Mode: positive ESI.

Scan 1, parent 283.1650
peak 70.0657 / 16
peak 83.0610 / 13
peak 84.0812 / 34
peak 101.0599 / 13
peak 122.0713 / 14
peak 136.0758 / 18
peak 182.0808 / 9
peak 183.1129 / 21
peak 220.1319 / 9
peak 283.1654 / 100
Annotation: The ion is C14H23N2O4+. This ion alone may not settle the call. It comes off at 1.0 min.

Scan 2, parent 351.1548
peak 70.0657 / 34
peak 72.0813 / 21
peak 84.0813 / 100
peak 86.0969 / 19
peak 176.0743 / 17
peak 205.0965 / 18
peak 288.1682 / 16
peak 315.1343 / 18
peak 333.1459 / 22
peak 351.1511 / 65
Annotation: Unassigned. It comes off at 0.7 min.

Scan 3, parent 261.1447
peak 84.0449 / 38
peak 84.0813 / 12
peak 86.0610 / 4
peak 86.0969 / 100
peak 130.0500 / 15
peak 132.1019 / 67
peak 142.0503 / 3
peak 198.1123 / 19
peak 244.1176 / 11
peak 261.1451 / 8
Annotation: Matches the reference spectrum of gamma-Glutamylleucine. Formula C11H20N2O5, ion [M+H]+, structure CC(C)CC(NC(=O)CCC(N)C(=O)O)C(=O)O. A positional isomer or stereoisomer could give the same spectrum. Belongs to Organic acids and derivatives > Carboxylic acids and derivatives. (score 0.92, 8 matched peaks). It comes off at 1.1 min.

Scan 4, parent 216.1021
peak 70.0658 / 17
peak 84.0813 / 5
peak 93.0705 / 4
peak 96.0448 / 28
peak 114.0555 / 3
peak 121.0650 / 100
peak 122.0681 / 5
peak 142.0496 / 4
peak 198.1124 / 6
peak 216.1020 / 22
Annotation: The ion is C13H14NO2+. It comes off at 0.7 min.

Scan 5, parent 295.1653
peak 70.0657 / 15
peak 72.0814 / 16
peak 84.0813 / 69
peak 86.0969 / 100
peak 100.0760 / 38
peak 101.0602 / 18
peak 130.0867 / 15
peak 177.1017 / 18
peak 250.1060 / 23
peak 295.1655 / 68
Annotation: Likely formula C15H22N2O4 ([M+H]+, ion C15H23N2O4+). Class: Carboxylic acids and derivatives. It comes off at 1.1 min.
Ranked candidates for C15H22N2O4 [M+H]+: 0.06 2-(6-aminohexanoylamino)-3-(4-hydroxyphenyl)propanoic acid, NCCCCCC(=O)NC(Cc1ccc(O)cc1)C(=O)O; 0.04 H-Leu-Tyr-OH, CC(C)CC(N)C(=O)NC(Cc1ccc(O)cc1)C(=O)O; 0.90 other

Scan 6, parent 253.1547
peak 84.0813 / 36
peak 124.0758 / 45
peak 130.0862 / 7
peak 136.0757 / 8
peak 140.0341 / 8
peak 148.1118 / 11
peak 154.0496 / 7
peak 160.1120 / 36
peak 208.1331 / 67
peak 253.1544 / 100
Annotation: Ion formula probably C13H21N2O3+. It comes off at 1.1 min.

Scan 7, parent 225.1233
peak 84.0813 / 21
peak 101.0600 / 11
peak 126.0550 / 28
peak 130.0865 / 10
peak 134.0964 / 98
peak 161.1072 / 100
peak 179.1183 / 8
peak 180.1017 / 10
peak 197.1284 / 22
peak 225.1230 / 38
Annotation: The ion is C11H17N2O3+. It comes off at 1.1 min.

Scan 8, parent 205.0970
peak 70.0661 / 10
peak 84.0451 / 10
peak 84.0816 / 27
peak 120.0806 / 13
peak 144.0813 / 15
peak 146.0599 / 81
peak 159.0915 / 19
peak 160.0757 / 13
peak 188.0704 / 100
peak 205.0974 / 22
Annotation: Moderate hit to Tryptophan, NC(Cc1c[nH]c2ccccc12)C(=O)O; C11H12N2O2 as [M+H]+. The formula is firmer than the structure. Ambiguous: O=C(O)CNCc1c[nH]c2ccccc12 fits too. (Organoheterocyclic compounds / Indoles and derivatives). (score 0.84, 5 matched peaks). It comes off at 0.8 min.

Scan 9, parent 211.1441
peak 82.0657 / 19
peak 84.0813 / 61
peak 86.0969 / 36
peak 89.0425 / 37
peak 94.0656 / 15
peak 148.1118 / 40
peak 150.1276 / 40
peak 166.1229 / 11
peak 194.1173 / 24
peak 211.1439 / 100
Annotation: The ion is C11H19N2O2+. It comes off at 0.8 min.

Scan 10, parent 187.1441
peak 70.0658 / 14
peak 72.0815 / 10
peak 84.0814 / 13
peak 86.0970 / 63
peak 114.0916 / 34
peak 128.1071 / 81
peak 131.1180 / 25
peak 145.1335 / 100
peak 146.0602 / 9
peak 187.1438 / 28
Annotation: Likely formula C9H18N2O2 ([M+H]+, ion C9H19N2O2+). Class: Carboxylic acids and derivatives. It comes off at 0.7 min.
Ranked candidates for C9H18N2O2 [M+H]+: 0.14 N-(5-acetamidopentyl)acetamide, CC(=O)NCCCCCNC(C)=O; 0.05 N-(4-acetamidobutyl)propanamide, CCC(=O)NCCCCNC(C)=O (in silico); 0.81 other

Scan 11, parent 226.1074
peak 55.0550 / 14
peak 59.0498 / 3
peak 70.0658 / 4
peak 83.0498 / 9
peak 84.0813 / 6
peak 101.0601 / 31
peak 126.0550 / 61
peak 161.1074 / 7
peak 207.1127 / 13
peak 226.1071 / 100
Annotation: Likely formula C11H15NO4 ([M+H]+, ion C11H16NO4+). It comes off at 0.9 min.
Ranked candidates for C11H15NO4 [M+H]+: 0.17 5-(3-hydroxy-2-methyl-4-oxo-1-pyridinyl)pentanoic acid, Cc1c(O)c(=O)ccn1CCCCC(=O)O; 0.06 Cc1cc(O)cc(=O)n1CCCCC(=O)O (in silico); 0.77 other

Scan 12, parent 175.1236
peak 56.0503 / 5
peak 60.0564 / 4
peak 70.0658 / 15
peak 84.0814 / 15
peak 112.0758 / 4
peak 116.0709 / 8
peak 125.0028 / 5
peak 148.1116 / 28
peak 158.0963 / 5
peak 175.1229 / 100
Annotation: The ion is C11H15N2+. It comes off at 1.0 min.

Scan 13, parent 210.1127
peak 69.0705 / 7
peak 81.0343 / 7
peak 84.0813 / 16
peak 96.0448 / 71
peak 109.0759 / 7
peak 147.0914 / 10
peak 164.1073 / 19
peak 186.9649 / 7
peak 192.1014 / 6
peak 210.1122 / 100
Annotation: The ion is C11H16NO3+. It comes off at 1.1 min.

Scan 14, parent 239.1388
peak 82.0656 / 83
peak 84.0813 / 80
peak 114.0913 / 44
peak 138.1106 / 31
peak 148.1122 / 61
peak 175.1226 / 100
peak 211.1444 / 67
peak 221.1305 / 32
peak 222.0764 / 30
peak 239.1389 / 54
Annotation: The ion is C12H19N2O3+. It comes off at 0.9 min.
Ranked candidates for C12H18N2O3 [M+H]+: 0.12 2-amino-6-(2-formyl-5-methylpyrrol-1-yl)hexanoic acid, Cc1ccc(C=O)n1CCCCC(N)C(=O)O (in silico); 0.04 C[N+]12CCCC1C(=O)N1C(C(=O)[O-])CCCC12; 0.03 NC1CC=CCC2CCCC(C(=O)O)N2C1=O; 0.81 other

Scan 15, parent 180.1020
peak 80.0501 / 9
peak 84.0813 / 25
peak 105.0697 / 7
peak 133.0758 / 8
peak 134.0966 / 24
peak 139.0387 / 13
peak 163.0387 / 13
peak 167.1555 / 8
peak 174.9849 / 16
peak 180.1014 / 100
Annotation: The ion is C10H14NO2+. It comes off at 0.9 min.
Ranked candidates for C10H14NO2 [M]+: 0.50 carboxybutylpyridinium, O=C(O)CCCC[n+]1ccccc1; 0.50 other

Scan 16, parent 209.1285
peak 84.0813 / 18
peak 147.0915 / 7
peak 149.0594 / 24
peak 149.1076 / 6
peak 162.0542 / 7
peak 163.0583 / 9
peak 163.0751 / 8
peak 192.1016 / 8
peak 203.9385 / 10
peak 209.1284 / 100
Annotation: The ion is C11H17N2O2+. It comes off at 1.0 min.

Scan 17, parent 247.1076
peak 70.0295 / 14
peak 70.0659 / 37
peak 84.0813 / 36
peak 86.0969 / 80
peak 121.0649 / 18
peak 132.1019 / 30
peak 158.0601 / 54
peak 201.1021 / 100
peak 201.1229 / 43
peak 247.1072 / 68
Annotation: Ion formula probably C13H15N2O3+. It comes off at 0.8 min.

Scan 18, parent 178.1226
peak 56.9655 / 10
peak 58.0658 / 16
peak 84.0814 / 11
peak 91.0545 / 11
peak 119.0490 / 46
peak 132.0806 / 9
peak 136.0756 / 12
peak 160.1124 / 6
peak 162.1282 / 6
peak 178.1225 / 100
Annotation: Likely formula C11H15NO ([M+H]+, ion C11H16NO+). It comes off at 1.0 min.

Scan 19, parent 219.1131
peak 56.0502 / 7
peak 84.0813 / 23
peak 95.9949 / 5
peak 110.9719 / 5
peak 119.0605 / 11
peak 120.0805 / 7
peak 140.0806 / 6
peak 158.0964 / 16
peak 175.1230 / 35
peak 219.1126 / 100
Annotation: The ion is C12H15N2O2+. It comes off at 0.9 min.

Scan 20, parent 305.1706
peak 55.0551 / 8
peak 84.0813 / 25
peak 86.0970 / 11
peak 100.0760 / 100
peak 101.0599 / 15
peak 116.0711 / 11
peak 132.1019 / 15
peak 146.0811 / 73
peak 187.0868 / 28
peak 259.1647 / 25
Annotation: Likely formula C13H24N2O6 ([M+H]+, ion C13H25N2O6+). Class: Carboxylic acids and derivatives. It comes off at 0.9 min.
Ranked candidates for C13H24N2O6 [M+H]+: 0.05 CCC(C)C(NC(=O)C(NC(C)C(=O)O)C(C)O)C(=O)O (in silico); 0.05 CCC(C)C(NC(=O)C(C)NC(C(=O)O)C(C)O)C(=O)O (in silico); 0.90 other

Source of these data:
Species: Rattus norvegicus
Acquired on: Q Exactive
Treatment: prebiotic diet (GOS and polydextrose)
Time: time point 1
Strain: Sprague Dawley
Material: feces
Extract: methanol-water methanol-water (1:1)
Method: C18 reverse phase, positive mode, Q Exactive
Latitude and longitude as deposited: 42.06 N, 87.67 W
Project: ONR Primary - Stool and Plasma
